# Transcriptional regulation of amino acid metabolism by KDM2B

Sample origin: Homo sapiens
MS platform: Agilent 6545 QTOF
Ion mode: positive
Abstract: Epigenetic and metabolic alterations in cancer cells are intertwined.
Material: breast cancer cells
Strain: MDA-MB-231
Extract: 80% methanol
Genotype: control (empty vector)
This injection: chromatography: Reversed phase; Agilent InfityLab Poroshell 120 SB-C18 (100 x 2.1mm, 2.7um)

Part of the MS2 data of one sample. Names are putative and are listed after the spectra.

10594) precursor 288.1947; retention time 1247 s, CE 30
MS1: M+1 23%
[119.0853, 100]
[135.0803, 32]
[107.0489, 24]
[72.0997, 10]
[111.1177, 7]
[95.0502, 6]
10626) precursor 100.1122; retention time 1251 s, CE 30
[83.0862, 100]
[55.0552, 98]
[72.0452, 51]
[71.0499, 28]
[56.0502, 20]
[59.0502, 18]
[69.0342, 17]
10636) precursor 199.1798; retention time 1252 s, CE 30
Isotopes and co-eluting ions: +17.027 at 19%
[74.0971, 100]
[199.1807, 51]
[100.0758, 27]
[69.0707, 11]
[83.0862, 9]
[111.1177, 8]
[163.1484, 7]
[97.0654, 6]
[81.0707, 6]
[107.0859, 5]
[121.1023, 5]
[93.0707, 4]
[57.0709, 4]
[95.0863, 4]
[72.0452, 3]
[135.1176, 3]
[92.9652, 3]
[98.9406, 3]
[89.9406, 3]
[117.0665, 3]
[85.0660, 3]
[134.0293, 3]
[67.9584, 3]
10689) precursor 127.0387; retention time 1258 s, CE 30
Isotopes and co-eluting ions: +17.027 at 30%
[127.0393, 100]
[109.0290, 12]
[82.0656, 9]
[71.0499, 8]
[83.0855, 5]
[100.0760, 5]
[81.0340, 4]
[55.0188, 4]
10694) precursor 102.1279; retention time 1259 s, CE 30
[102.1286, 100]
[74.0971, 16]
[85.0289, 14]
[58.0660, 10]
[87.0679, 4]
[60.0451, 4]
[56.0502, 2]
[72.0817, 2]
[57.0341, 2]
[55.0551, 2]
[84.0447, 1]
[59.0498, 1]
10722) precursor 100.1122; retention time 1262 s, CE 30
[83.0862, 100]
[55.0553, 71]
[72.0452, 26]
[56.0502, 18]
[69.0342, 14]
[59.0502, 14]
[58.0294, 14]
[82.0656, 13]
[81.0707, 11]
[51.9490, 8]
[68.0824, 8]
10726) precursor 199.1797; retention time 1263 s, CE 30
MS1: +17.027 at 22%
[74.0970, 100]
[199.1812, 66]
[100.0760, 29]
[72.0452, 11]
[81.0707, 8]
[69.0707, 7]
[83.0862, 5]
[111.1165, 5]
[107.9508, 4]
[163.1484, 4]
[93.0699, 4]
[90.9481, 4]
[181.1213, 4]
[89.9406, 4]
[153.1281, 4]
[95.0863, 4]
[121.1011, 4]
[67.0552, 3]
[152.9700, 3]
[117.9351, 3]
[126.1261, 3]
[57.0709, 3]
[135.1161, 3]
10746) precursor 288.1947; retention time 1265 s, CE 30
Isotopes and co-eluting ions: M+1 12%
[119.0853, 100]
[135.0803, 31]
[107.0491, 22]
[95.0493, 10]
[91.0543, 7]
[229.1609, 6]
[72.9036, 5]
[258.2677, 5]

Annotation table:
10594 (288.1947): Likely formula C18H22O2 ([M+NH4]+, ion C18H26NO2+). Likely class: Benzene and substituted derivatives.
Candidates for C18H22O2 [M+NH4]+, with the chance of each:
Dicumyl peroxide, CC(C)(OOC(C)(C)c1ccccc1)c1ccccc1, p=0.10
other, p=0.90
Assigned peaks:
95.0502 C6H7O+ (loss of C12H19NO)
107.0489 C7H7O+ (loss of C11H19NO)
111.1177 C8H15+ (loss of C10H11NO2)
119.0853 C9H11+ (loss of C9H15NO2)
135.0803 C9H11O+ (loss of C9H15NO)
10626 (100.1122): Likely formula C6H13N ([M+H]+, ion C6H14N+).
Candidates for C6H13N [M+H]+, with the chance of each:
Cyclohexylamine, NC1CCCCC1, p=0.43
other, p=0.57
Assigned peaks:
55.0552 C4H7+ (loss of C2H7N)
56.0502 C3H6N+ (loss of C3H8)
83.0862 C6H11+ (loss of NH3)
10636 (199.1798): Likely formula C11H22N2O ([M+H]+, ion C11H23N2O+). Likely class: Organic carbonic acids and derivatives.
Candidates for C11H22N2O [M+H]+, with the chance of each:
3-cyclohexyl-1,1-diethylurea, CCN(CC)C(=O)NC1CCCCC1, p=0.26
other, p=0.74
Assigned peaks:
69.0707 C5H9+ (loss of C6H14N2O)
74.0971 C4H12N+ (loss of C7H11NO)
81.0707 C6H9+ (loss of C5H14N2O)
83.0862 C6H11+ (loss of C5H12N2O)
93.0707 C7H9+ (loss of C4H14N2O)
97.0654 C6H9O+ (loss of C5H14N2)
100.0758 C5H10NO+ (loss of C6H13N)
107.0859 C8H11+ (loss of C3H12N2O)
111.1177 C8H15+ (loss of C3H8N2O)
121.1023 C9H13+ (loss of C2H10N2O)
199.1807 precursor
10689 (127.0387): Composition C6H7O3+; not identified further.
Assigned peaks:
55.0188 C3H3O+ (loss of C3H4O2)
71.0499 C4H7O+ (loss of C2O2)
81.0340 C5H5O+ (loss of CH2O2)
109.0290 C6H5O2+ (loss of H2O)
127.0393 precursor
10694 (102.1279): Likely formula C6H15N ([M+H]+, ion C6H16N+). Likely class: Organonitrogen compounds.
Candidates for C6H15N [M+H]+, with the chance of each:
Triethylamine, CCN(CC)CC, p=0.41
hexylamine, CCCCCCN, p=0.05
other, p=0.54
Assigned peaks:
55.0551 C4H7+ (loss of C2H9N)
58.0660 C3H8N+ (loss of C3H8)
72.0817 C4H10N+ (loss of C2H6)
74.0971 C4H12N+ (loss of C2H4)
102.1286 precursor
10722 (100.1122): Likely formula C6H13N ([M+H]+, ion C6H14N+).
Candidates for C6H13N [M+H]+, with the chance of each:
Cyclohexylamine, NC1CCCCC1, p=0.42
other, p=0.58
Assigned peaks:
55.0553 C4H7+ (loss of C2H7N)
56.0502 C3H6N+ (loss of C3H8)
83.0862 C6H11+ (loss of NH3)
10726 (199.1797): Likely formula C11H22N2O ([M+H]+, ion C11H23N2O+). Likely class: Organic carbonic acids and derivatives.
Candidates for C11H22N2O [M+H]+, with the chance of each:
3-cyclohexyl-1,1-diethylurea, CCN(CC)C(=O)NC1CCCCC1, p=0.26
other, p=0.74
Assigned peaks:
69.0707 C5H9+ (loss of C6H14N2O)
72.0452 C3H6NO+ (loss of C8H17N)
74.0970 C4H12N+ (loss of C7H11NO)
81.0707 C6H9+ (loss of C5H14N2O)
83.0862 C6H11+ (loss of C5H12N2O)
93.0699 C7H9+ (loss of C4H14N2O)
100.0760 C5H10NO+ (loss of C6H13N)
111.1165 C8H15+ (loss of C3H8N2O)
199.1812 precursor
10746 (288.1947): Likely formula C18H22O2 ([M+NH4]+, ion C18H26NO2+). Likely class: Benzene and substituted derivatives.
Candidates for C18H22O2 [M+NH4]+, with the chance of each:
Dicumyl peroxide, CC(C)(OOC(C)(C)c1ccccc1)c1ccccc1, p=0.10
other, p=0.90
Assigned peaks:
91.0543 C7H7+ (loss of C11H19NO2)
95.0493 C6H7O+ (loss of C12H19NO)
107.0491 C7H7O+ (loss of C11H19NO)
119.0853 C9H11+ (loss of C9H15NO2)
135.0803 C9H11O+ (loss of C9H15NO)
